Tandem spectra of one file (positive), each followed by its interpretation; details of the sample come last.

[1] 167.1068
85.0649[43] [C5H9O+ (loss of C5H6O)];93.0699[24] [C7H9+ (loss of C3H6O2)];107.0856[100] [C8H11+ (loss of C2H4O2)];109.0649[57] [C7H9O+ (loss of C3H6O)];121.1012[36];125.0598[19];125.0961[27];149.0602[25];149.0962[72];167.1066[64].
Call: The ion is C10H15O2+. (p = 1.00). Retention time: 1.0 min.

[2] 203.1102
81.0701[29] [C6H9+];83.0493[6] [C5H7O+];95.0856[23] [C7H11+];97.0649[9] [C6H9O+];99.0441[96] [C5H7O2+];99.0805[31] [C6H11O+];123.0805[22];141.0910[100] [C8H13O2+ (loss of C2H6S)];185.0993[7] [C10H17OS+ (loss of H2O)];203.1099[97] [C10H19O2S+ precursor].
Call: Ion formula probably C10H19O2S+. (p = 0.82). Retention time: 1.0 min.

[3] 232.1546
109.0650[19] [C7H9O+];116.1071[14] [C6H14NO+];151.0755[13] [C9H11O2+ (loss of C2H11NO2)];169.0861[41] [C9H13O3+ (loss of C2H9NO)];172.1333[26] [C9H18NO2+ (loss of C2H4O2)];179.0706[12];197.0810[17];214.1441[28] [C11H20NO3+ (loss of H2O)];215.0917[22];232.1546[100] [C11H22NO4+ precursor].
Call: The ion is C11H22NO4+. (p = 0.99). Retention time: 1.0 min.

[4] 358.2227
116.0707[5] [C5H10NO2+];128.1070[10] [C7H14NO+];146.1177[8] [C7H16NO2+];156.1021[23] [C8H14NO2+];174.1126[100] [C8H16NO3+];358.2231[26] [C18H32NO6+ precursor].
Call: Ion C18H32NO6+, likely [M+H]+ of C18H31NO6; structure open. (p = 0.85). Retention time: 1.0 min.

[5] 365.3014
98.0965[10] [C6H12N+];116.1071[4] [C6H14NO+];156.1385[21] [C9H18NO+];174.1490[100] [C9H20NO2+];365.3011[33] [C18H41N2O5+ precursor].
Call: Ion C18H41N2O5+, likely [M+H]+ of C18H40N2O5; structure open. Likely class: Organonitrogen compounds. (p = 0.99). Retention time: 1.0 min.
Structure candidates for C18H40N2O5 [M+H]+, most likely first: CC(O)CN(CC(C)O)CC(C)OC(C)CN(CC(C)O)CC(C)O (0.42); CC(O)CN(CC(C)O)C(C)COCC(C)N(CC(C)O)CC(C)O (in silico) (0.08); something else (0.50)

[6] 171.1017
81.0701[18] [C6H9+ (loss of C3H6O3)];93.0699[14] [C7H9+ (loss of C2H6O3)];95.0492[100] [C6H7O+ (loss of C3H8O2)];97.0648[12] [C6H9O+ (loss of C3H6O2)];109.0649[60] [C7H9O+ (loss of C2H6O2)];111.0805[17] [C7H11O+ (loss of C2H4O2)];125.0598[74];135.0804[13];153.0548[12];153.0911[30].
Call: The ion is C9H15O3+. (p = 1.00). Retention time: 1.2 min.
Structure candidates for C9H14O3 [M+H]+, most likely first: nonane-2,5,8-trione, CC(=O)CCC(=O)CCC(C)=O (0.11); something else (0.89)

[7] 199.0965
93.0700[76] [C7H9+];95.0492[100] [C6H7O+];107.0856[31] [C8H11+ (loss of C2H4O4)];111.0805[37] [C7H11O+ (loss of C3H4O3)];121.0649[37];135.0805[91];139.0754[57];153.0912[53];163.0755[66] [C10H11O2+ (loss of 2 H2O)];181.0859[93] [C10H13O3+ (loss of H2O)].
Call: The ion is C10H15O4+. (p = 1.00). Retention time: 1.2 min.

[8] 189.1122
81.0701[18] [C6H9+];93.0700[18] [C7H9+ (loss of C2H8O4)];95.0492[100] [C6H7O+ (loss of C3H10O3)];109.0649[54] [C7H9O+ (loss of C2H8O3)];111.0805[19] [C7H11O+ (loss of C2H6O3)];125.0598[23];135.0805[11];153.0550[9];153.0911[57];171.1017[9] [C9H15O3+ (loss of H2O)].
Call: Ion C9H17O4+, likely [M+H]+ of C9H16O4; structure open. (p = 0.88). Retention time: 1.1 min.

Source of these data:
Source given for the study: environmental samples
Instrument: Q Exactive
Study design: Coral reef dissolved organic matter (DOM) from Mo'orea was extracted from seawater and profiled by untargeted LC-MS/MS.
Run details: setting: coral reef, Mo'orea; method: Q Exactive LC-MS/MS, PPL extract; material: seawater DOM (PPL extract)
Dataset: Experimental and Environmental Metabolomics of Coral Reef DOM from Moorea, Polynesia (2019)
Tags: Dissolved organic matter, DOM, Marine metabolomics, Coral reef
